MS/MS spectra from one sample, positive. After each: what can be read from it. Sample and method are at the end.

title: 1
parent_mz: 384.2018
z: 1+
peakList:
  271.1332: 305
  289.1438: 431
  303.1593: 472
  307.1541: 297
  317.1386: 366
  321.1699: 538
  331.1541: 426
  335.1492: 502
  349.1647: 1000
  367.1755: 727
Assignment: C19H30NO7+; most likely C19H26O7 as [M+NH4]+. No structure assigned. Retention 7.0 min.
Fragment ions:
- 367.1755: C19H27O7+ (loss of NH3)
- 349.1647: C19H25O6+ (loss of H2O + NH3)
- 335.1492: C18H23O6+ (loss of CH7NO)
- 331.1541: C19H23O5+ (loss of 2 H2O + NH3)
- 321.1699: C18H25O5+ (loss of CH5NO2)
- 317.1386: C18H21O5+ (loss of CH9NO2)
- 307.1541: C17H23O5+ (loss of C2H7NO2)
- 303.1593: C18H23O4+ (loss of CH7NO3)
- 289.1438: C17H21O4+ (loss of C2H9NO3)
- 271.1332: C17H19O3+

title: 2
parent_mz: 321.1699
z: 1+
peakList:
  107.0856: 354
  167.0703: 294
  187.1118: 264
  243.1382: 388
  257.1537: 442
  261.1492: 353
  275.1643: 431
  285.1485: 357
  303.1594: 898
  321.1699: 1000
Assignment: The ion is C18H25O5+. Retention 7.1 min.
Fragment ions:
- 321.1699: C18H25O5+ precursor
- 303.1594: C18H23O4+ (loss of H2O)
- 285.1485: C18H21O3+ (loss of 2 H2O)
- 275.1643: C17H23O3+ (loss of CH2O2)
- 261.1492: C16H21O3+ (loss of C2H4O2)
- 257.1537: C17H21O2+ (loss of CH2O2 + H2O)
- 243.1382: C16H19O2+ (loss of C2H6O3)
- 187.1118: C13H15O+
- 167.0703: C9H11O3+
- 107.0856: C8H11+

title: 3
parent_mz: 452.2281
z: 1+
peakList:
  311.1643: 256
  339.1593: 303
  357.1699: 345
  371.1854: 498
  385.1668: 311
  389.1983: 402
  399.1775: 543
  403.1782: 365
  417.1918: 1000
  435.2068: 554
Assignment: C23H34NO8+; most likely C23H30O8 as [M+NH4]+. No structure assigned. Retention 7.2 min.
Fragment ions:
- 417.1918: C23H29O7+ (loss of H2O + NH3)
- 371.1854: C22H27O5+ (loss of CH7NO3)
- 357.1699: C21H25O5+ (loss of C2H9NO3)
- 339.1593: C21H23O4+
- 311.1643: C20H23O3+

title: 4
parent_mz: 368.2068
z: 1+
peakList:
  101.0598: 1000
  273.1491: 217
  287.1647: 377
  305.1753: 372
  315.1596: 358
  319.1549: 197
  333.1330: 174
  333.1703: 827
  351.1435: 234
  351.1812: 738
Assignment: C19H30NO6+; most likely C19H26O6 as [M+NH4]+. No structure assigned. Retention 7.1 min.
Fragment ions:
- 351.1812: C19H27O6+ (loss of NH3)
- 333.1703: C19H25O5+ (loss of H2O + NH3)
- 319.1549: C18H23O5+ (loss of CH7NO)
- 315.1596: C19H23O4+ (loss of 2 H2O + NH3)
- 305.1753: C18H25O4+ (loss of CH5NO2)
- 287.1647: C18H23O3+ (loss of CH7NO3)
- 273.1491: C17H21O3+ (loss of C2H9NO3)
- 101.0598: C5H9O2+

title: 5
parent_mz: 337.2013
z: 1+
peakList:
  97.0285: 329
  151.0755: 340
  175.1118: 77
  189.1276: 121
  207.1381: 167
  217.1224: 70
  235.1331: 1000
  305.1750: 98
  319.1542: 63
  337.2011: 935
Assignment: The ion is C19H29O5+. Retention 7.1 min.
Fragment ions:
- 337.2011: C19H29O5+ precursor
- 305.1750: C18H25O4+ (loss of CH4O)
- 235.1331: C14H19O3+
- 217.1224: C14H17O2+
- 207.1381: C13H19O2+
- 189.1276: C13H17O+
- 175.1118: C12H15O+
- 151.0755: C9H11O2+
- 97.0285: C5H5O2+

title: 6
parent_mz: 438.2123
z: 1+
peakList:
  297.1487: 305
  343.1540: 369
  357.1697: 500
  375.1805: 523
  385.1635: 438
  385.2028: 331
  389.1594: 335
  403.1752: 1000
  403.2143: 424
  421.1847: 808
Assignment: C22H32NO8+; most likely C22H28O8 as [M+NH4]+. No structure assigned. Retention 7.0 min.
Fragment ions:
- 421.1847: C22H29O8+ (loss of NH3)
- 403.1752: C22H27O7+ (loss of H2O + NH3)
- 389.1594: C21H25O7+ (loss of CH7NO)
- 375.1805: C21H27O6+ (loss of CH5NO2)
- 357.1697: C21H25O5+ (loss of CH7NO3)
- 343.1540: C20H23O5+ (loss of C2H9NO3)
- 297.1487: C19H21O3+

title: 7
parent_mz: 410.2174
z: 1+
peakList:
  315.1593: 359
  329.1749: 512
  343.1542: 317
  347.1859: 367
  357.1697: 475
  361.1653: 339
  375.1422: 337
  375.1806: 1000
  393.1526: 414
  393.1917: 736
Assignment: C21H32NO7+; most likely C21H28O7 as [M+NH4]+. No structure assigned. Retention 7.0 min.
Fragment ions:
- 393.1917: C21H29O7+ (loss of NH3)
- 375.1806: C21H27O6+ (loss of H2O + NH3)
- 361.1653: C20H25O6+ (loss of CH7NO)
- 357.1697: C21H25O5+ (loss of 2 H2O + NH3)
- 347.1859: C20H27O5+ (loss of CH5NO2)
- 343.1542: C20H23O5+ (loss of CH9NO2)
- 329.1749: C20H25O4+ (loss of CH7NO3)
- 315.1593: C19H23O4+ (loss of C2H9NO3)

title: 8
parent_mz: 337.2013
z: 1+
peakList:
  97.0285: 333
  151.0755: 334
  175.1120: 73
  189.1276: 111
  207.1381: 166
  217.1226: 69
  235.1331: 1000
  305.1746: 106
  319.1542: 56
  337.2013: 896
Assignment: The ion is C19H29O5+. Retention 7.0 min.
Fragment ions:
- 337.2013: C19H29O5+ precursor
- 305.1746: C18H25O4+ (loss of CH4O)
- 235.1331: C14H19O3+
- 217.1226: C14H17O2+
- 207.1381: C13H19O2+
- 189.1276: C13H17O+
- 175.1120: C12H15O+
- 151.0755: C9H11O2+
- 97.0285: C5H5O2+

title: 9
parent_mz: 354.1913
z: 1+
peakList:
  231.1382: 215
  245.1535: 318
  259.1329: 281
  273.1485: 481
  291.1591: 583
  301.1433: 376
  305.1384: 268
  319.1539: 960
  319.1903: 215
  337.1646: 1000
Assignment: C18H28NO6+; most likely C18H24O6 as [M+NH4]+. No structure assigned. Retention 7.0 min.
Fragment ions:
- 337.1646: C18H25O6+ (loss of NH3)
- 319.1539: C18H23O5+ (loss of H2O + NH3)
- 305.1384: C17H21O5+ (loss of CH7NO)
- 301.1433: C18H21O4+ (loss of 2 H2O + NH3)
- 291.1591: C17H23O4+ (loss of CH5NO2)
- 273.1485: C17H21O3+ (loss of CH7NO3)
- 259.1329: C16H19O3+ (loss of C2H9NO3)
- 245.1535: C16H21O2+
- 231.1382: C15H19O2+

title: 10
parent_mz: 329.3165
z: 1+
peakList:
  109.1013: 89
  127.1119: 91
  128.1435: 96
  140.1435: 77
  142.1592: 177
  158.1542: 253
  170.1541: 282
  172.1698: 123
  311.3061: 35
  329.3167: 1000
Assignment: The ion is C19H41N2O2+. Retention 7.0 min.
Fragment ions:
- 329.3167: C19H41N2O2+ precursor
- 311.3061: C19H39N2O+ (loss of H2O)
- 172.1698: C10H22NO+
- 170.1541: C10H20NO+
- 158.1542: C9H20NO+
- 142.1592: C9H20N+
- 140.1435: C9H18N+
- 128.1435: C8H18N+
- 127.1119: C8H15O+
- 109.1013: C8H13+

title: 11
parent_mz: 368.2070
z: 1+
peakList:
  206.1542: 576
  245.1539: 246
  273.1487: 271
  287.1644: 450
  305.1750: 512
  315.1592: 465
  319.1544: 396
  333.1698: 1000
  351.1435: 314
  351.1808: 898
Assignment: The ion is C19H30NO6+. Retention 7.2 min.
Fragment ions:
- 351.1808: C19H27O6+ (loss of NH3)
- 333.1698: C19H25O5+ (loss of H2O + NH3)
- 319.1544: C18H23O5+ (loss of CH7NO)
- 315.1592: C19H23O4+ (loss of 2 H2O + NH3)
- 305.1750: C18H25O4+ (loss of CH5NO2)
- 287.1644: C18H23O3+ (loss of CH7NO3)
- 273.1487: C17H21O3+ (loss of C2H9NO3)
- 245.1539: C16H21O2+
- 206.1542: C13H20NO+

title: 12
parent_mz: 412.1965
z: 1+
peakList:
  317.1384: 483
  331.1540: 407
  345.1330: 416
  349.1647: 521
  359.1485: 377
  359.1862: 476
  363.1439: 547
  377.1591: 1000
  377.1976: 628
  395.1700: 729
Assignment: C20H30NO8+; most likely C20H26O8 as [M+NH4]+. No structure assigned. Retention 7.0 min.
Fragment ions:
- 395.1700: C20H27O8+ (loss of NH3)
- 377.1591: C20H25O7+ (loss of H2O + NH3)
- 363.1439: C19H23O7+ (loss of CH7NO)
- 359.1485: C20H23O6+ (loss of 2 H2O + NH3)
- 349.1647: C19H25O6+ (loss of CH5NO2)
- 345.1330: C19H21O6+ (loss of CH9NO2)
- 331.1540: C19H23O5+ (loss of CH7NO3)
- 317.1384: C18H21O5+ (loss of C2H9NO3)

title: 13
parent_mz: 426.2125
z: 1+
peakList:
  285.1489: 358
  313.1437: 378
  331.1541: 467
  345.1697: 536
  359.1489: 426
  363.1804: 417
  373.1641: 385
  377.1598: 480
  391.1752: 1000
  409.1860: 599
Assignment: C21H32NO8+; most likely C21H28O8 as [M+NH4]+. No structure assigned. Retention 7.0 min.
Fragment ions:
- 409.1860: C21H29O8+ (loss of NH3)
- 391.1752: C21H27O7+ (loss of H2O + NH3)
- 377.1598: C20H25O7+ (loss of CH7NO)
- 373.1641: C21H25O6+ (loss of 2 H2O + NH3)
- 363.1804: C20H27O6+ (loss of CH5NO2)
- 359.1489: C20H23O6+ (loss of CH9NO2)
- 345.1697: C20H25O5+ (loss of CH7NO3)
- 331.1541: C19H23O5+ (loss of C2H9NO3)
- 313.1437: C19H21O4+
- 285.1489: C18H21O3+

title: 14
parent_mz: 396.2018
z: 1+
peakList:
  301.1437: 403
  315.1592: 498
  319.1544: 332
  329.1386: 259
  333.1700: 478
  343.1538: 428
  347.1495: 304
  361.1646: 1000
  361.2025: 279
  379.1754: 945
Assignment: C20H30NO7+; most likely C20H26O7 as [M+NH4]+. No structure assigned. Retention 7.0 min.
Fragment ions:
- 379.1754: C20H27O7+ (loss of NH3)
- 361.1646: C20H25O6+ (loss of H2O + NH3)
- 347.1495: C19H23O6+ (loss of CH7NO)
- 343.1538: C20H23O5+ (loss of 2 H2O + NH3)
- 333.1700: C19H25O5+ (loss of CH5NO2)
- 329.1386: C19H21O5+ (loss of CH9NO2)
- 319.1544: C18H23O5+ (loss of C2H7NO2)
- 315.1592: C19H23O4+ (loss of CH7NO3)
- 301.1437: C18H21O4+ (loss of C2H9NO3)

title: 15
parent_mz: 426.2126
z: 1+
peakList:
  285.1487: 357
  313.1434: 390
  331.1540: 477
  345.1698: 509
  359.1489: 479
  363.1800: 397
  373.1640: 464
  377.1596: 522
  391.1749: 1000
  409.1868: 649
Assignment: C21H32NO8+; most likely C21H28O8 as [M+NH4]+. No structure assigned. Retention 7.2 min.
Fragment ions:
- 409.1868: C21H29O8+ (loss of NH3)
- 391.1749: C21H27O7+ (loss of H2O + NH3)
- 377.1596: C20H25O7+ (loss of CH7NO)
- 373.1640: C21H25O6+ (loss of 2 H2O + NH3)
- 363.1800: C20H27O6+ (loss of CH5NO2)
- 359.1489: C20H23O6+ (loss of CH9NO2)
- 345.1698: C20H25O5+ (loss of CH7NO3)
- 331.1540: C19H23O5+ (loss of C2H9NO3)
- 313.1434: C19H21O4+
- 285.1487: C18H21O3+

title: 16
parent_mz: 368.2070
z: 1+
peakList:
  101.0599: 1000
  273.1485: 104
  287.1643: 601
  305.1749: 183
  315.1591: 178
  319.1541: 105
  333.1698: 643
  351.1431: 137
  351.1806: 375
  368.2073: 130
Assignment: C19H30NO6+; most likely C19H26O6 as [M+NH4]+. No structure assigned. Retention 7.0 min.
Fragment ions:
- 368.2073: C19H30NO6+ precursor
- 351.1806: C19H27O6+ (loss of NH3)
- 333.1698: C19H25O5+ (loss of H2O + NH3)
- 319.1541: C18H23O5+ (loss of CH7NO)
- 315.1591: C19H23O4+ (loss of 2 H2O + NH3)
- 305.1749: C18H25O4+ (loss of CH5NO2)
- 287.1643: C18H23O3+ (loss of CH7NO3)
- 273.1485: C17H21O3+ (loss of C2H9NO3)
- 101.0599: C5H9O2+

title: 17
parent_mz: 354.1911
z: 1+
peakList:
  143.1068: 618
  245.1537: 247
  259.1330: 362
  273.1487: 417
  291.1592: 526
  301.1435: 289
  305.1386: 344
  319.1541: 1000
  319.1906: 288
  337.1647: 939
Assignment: C18H28NO6+; most likely C18H24O6 as [M+NH4]+. No structure assigned. Retention 7.2 min.
Fragment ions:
- 337.1647: C18H25O6+ (loss of NH3)
- 319.1541: C18H23O5+ (loss of H2O + NH3)
- 305.1386: C17H21O5+ (loss of CH7NO)
- 301.1435: C18H21O4+ (loss of 2 H2O + NH3)
- 291.1592: C17H23O4+ (loss of CH5NO2)
- 273.1487: C17H21O3+ (loss of CH7NO3)
- 259.1330: C16H19O3+ (loss of C2H9NO3)
- 245.1537: C16H21O2+
- 143.1068: C8H15O2+

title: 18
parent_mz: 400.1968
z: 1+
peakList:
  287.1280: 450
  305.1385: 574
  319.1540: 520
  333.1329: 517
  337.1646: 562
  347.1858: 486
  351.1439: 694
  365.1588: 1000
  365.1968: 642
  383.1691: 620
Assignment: C19H30NO8+; most likely C19H26O8 as [M+NH4]+. No structure assigned. Retention 7.1 min.
Fragment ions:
- 383.1691: C19H27O8+ (loss of NH3)
- 365.1588: C19H25O7+ (loss of H2O + NH3)
- 351.1439: C18H23O7+ (loss of CH7NO)
- 337.1646: C18H25O6+ (loss of CH5NO2)
- 333.1329: C18H21O6+ (loss of CH9NO2)
- 319.1540: C18H23O5+ (loss of CH7NO3)
- 305.1385: C17H21O5+ (loss of C2H9NO3)
- 287.1280: C17H19O4+

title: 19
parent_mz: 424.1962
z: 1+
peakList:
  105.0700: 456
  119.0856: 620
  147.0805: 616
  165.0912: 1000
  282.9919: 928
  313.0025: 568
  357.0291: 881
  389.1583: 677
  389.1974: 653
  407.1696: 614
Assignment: The ion is C21H30NO8+. Retention 7.1 min.
Fragment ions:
- 407.1696: C21H27O8+ (loss of NH3)
- 165.0912: C10H13O2+
- 147.0805: C10H11O+
- 119.0856: C9H11+
- 105.0700: C8H9+

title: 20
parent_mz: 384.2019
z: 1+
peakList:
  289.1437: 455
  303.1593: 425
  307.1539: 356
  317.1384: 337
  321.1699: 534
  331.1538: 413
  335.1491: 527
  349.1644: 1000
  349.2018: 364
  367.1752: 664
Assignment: C19H30NO7+; most likely C19H26O7 as [M+NH4]+. No structure assigned. Retention 7.1 min.
Fragment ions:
- 367.1752: C19H27O7+ (loss of NH3)
- 349.1644: C19H25O6+ (loss of H2O + NH3)
- 335.1491: C18H23O6+ (loss of CH7NO)
- 331.1538: C19H23O5+ (loss of 2 H2O + NH3)
- 321.1699: C18H25O5+ (loss of CH5NO2)
- 317.1384: C18H21O5+ (loss of CH9NO2)
- 307.1539: C17H23O5+ (loss of C2H7NO2)
- 303.1593: C18H23O4+ (loss of CH7NO3)
- 289.1437: C17H21O4+ (loss of C2H9NO3)

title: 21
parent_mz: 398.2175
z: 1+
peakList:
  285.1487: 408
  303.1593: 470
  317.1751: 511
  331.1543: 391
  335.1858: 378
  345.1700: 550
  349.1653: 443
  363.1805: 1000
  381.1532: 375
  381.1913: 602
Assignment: C20H32NO7+; most likely C20H28O7 as [M+NH4]+. No structure assigned. Retention 7.1 min.
Fragment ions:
- 381.1913: C20H29O7+ (loss of NH3)
- 363.1805: C20H27O6+ (loss of H2O + NH3)
- 349.1653: C19H25O6+ (loss of CH7NO)
- 345.1700: C20H25O5+ (loss of 2 H2O + NH3)
- 335.1858: C19H27O5+ (loss of CH5NO2)
- 331.1543: C19H23O5+ (loss of CH9NO2)
- 317.1751: C19H25O4+ (loss of CH7NO3)
- 303.1593: C18H23O4+ (loss of C2H9NO3)
- 285.1487: C18H21O3+

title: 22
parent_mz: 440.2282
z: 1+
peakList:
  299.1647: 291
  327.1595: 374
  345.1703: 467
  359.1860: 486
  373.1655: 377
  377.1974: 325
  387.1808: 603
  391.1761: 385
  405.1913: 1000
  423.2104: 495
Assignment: C22H34NO8+; most likely C22H30O8 as [M+NH4]+. No structure assigned. Retention 7.0 min.
Fragment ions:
- 405.1913: C22H29O7+ (loss of H2O + NH3)
- 391.1761: C21H27O7+ (loss of CH7NO)
- 387.1808: C22H27O6+ (loss of 2 H2O + NH3)
- 377.1974: C21H29O6+ (loss of CH5NO2)
- 373.1655: C21H25O6+ (loss of CH9NO2)
- 359.1860: C21H27O5+ (loss of CH7NO3)
- 345.1703: C20H25O5+ (loss of C2H9NO3)
- 327.1595: C20H23O4+
- 299.1647: C19H23O3+

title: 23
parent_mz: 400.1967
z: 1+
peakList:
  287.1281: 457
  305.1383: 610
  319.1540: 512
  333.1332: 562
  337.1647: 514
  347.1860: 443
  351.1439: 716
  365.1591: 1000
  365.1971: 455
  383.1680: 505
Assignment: C19H30NO8+; most likely C19H26O8 as [M+NH4]+. No structure assigned. Retention 6.9 min.
Fragment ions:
- 365.1591: C19H25O7+ (loss of H2O + NH3)
- 351.1439: C18H23O7+ (loss of CH7NO)
- 337.1647: C18H25O6+ (loss of CH5NO2)
- 333.1332: C18H21O6+ (loss of CH9NO2)
- 319.1540: C18H23O5+ (loss of CH7NO3)
- 305.1383: C17H21O5+ (loss of C2H9NO3)
- 287.1281: C17H19O4+

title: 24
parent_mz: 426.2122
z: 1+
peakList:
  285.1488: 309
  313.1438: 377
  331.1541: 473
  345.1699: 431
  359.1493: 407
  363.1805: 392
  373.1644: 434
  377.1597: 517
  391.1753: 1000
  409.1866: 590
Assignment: C21H32NO8+; most likely C21H28O8 as [M+NH4]+. No structure assigned. Retention 7.1 min.
Fragment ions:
- 409.1866: C21H29O8+ (loss of NH3)
- 391.1753: C21H27O7+ (loss of H2O + NH3)
- 377.1597: C20H25O7+ (loss of CH7NO)
- 373.1644: C21H25O6+ (loss of 2 H2O + NH3)
- 363.1805: C20H27O6+ (loss of CH5NO2)
- 359.1493: C20H23O6+ (loss of CH9NO2)
- 345.1699: C20H25O5+ (loss of CH7NO3)
- 331.1541: C19H23O5+ (loss of C2H9NO3)
- 313.1438: C19H21O4+
- 285.1488: C18H21O3+

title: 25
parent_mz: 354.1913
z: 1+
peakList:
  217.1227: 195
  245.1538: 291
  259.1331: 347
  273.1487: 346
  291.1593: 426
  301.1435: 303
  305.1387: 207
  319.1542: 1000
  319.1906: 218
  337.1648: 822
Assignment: C18H28NO6+; most likely C18H24O6 as [M+NH4]+. No structure assigned. Retention 7.1 min.
Fragment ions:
- 337.1648: C18H25O6+ (loss of NH3)
- 319.1542: C18H23O5+ (loss of H2O + NH3)
- 305.1387: C17H21O5+ (loss of CH7NO)
- 301.1435: C18H21O4+ (loss of 2 H2O + NH3)
- 291.1593: C17H23O4+ (loss of CH5NO2)
- 273.1487: C17H21O3+ (loss of CH7NO3)
- 259.1331: C16H19O3+ (loss of C2H9NO3)
- 245.1538: C16H21O2+
- 217.1227: C14H17O2+

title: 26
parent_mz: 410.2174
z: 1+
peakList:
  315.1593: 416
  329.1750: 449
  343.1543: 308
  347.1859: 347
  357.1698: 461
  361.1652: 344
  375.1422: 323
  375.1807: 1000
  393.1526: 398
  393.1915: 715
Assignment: C21H32NO7+; most likely C21H28O7 as [M+NH4]+. No structure assigned. Retention 7.1 min.
Fragment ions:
- 393.1915: C21H29O7+ (loss of NH3)
- 375.1807: C21H27O6+ (loss of H2O + NH3)
- 361.1652: C20H25O6+ (loss of CH7NO)
- 357.1698: C21H25O5+ (loss of 2 H2O + NH3)
- 347.1859: C20H27O5+ (loss of CH5NO2)
- 343.1543: C20H23O5+ (loss of CH9NO2)
- 329.1750: C20H25O4+ (loss of CH7NO3)
- 315.1593: C19H23O4+ (loss of C2H9NO3)

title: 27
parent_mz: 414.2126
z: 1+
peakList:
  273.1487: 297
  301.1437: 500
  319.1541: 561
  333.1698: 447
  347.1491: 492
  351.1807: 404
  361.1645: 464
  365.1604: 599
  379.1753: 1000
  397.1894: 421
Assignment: C20H32NO8+; most likely C20H28O8 as [M+NH4]+. No structure assigned. Retention 7.2 min.
Fragment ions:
- 379.1753: C20H27O7+ (loss of H2O + NH3)
- 365.1604: C19H25O7+ (loss of CH7NO)
- 361.1645: C20H25O6+ (loss of 2 H2O + NH3)
- 351.1807: C19H27O6+ (loss of CH5NO2)
- 347.1491: C19H23O6+ (loss of CH9NO2)
- 333.1698: C19H25O5+ (loss of CH7NO3)
- 319.1541: C18H23O5+ (loss of C2H9NO3)
- 301.1437: C18H21O4+
- 273.1487: C17H21O3+

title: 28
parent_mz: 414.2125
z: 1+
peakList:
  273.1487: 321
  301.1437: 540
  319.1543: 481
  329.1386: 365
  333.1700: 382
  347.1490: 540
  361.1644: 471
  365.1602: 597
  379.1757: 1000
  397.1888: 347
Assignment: C20H32NO8+; most likely C20H28O8 as [M+NH4]+. No structure assigned. Retention 7.0 min.
Fragment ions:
- 379.1757: C20H27O7+ (loss of H2O + NH3)
- 365.1602: C19H25O7+ (loss of CH7NO)
- 361.1644: C20H25O6+ (loss of 2 H2O + NH3)
- 347.1490: C19H23O6+ (loss of CH9NO2)
- 333.1700: C19H25O5+ (loss of CH7NO3)
- 329.1386: C19H21O5+ (loss of CH11NO3)
- 319.1543: C18H23O5+ (loss of C2H9NO3)
- 301.1437: C18H21O4+
- 273.1487: C17H21O3+

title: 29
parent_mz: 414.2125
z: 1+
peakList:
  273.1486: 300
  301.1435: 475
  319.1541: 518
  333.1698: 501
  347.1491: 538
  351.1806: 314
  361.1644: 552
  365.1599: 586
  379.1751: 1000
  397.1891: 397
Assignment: C20H32NO8+; most likely C20H28O8 as [M+NH4]+. No structure assigned. Retention 6.9 min.
Fragment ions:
- 379.1751: C20H27O7+ (loss of H2O + NH3)
- 365.1599: C19H25O7+ (loss of CH7NO)
- 361.1644: C20H25O6+ (loss of 2 H2O + NH3)
- 351.1806: C19H27O6+ (loss of CH5NO2)
- 347.1491: C19H23O6+ (loss of CH9NO2)
- 333.1698: C19H25O5+ (loss of CH7NO3)
- 319.1541: C18H23O5+ (loss of C2H9NO3)
- 301.1435: C18H21O4+
- 273.1486: C17H21O3+

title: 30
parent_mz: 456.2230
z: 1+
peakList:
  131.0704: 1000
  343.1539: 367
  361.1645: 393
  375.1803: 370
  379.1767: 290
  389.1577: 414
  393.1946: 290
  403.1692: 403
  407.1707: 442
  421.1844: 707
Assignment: C22H34NO9+; most likely C22H30O9 as [M+NH4]+. No structure assigned. Retention 7.1 min.
Fragment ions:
- 407.1707: C21H27O8+ (loss of CH7NO)
- 379.1767: C20H27O7+ (loss of C2H7NO2)
- 375.1803: C21H27O6+ (loss of CH7NO3)
- 361.1645: C20H25O6+ (loss of C2H9NO3)
- 343.1539: C20H23O5+
- 131.0704: C6H11O3+

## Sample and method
Source given for the study: Ocean Environmental Samples
Acquired on: Q Exactive
Method: Q Exactive LC-MS
Dataset: 220420 PlumesBlooms EnvMetabOrbi
Keywords: Ocean
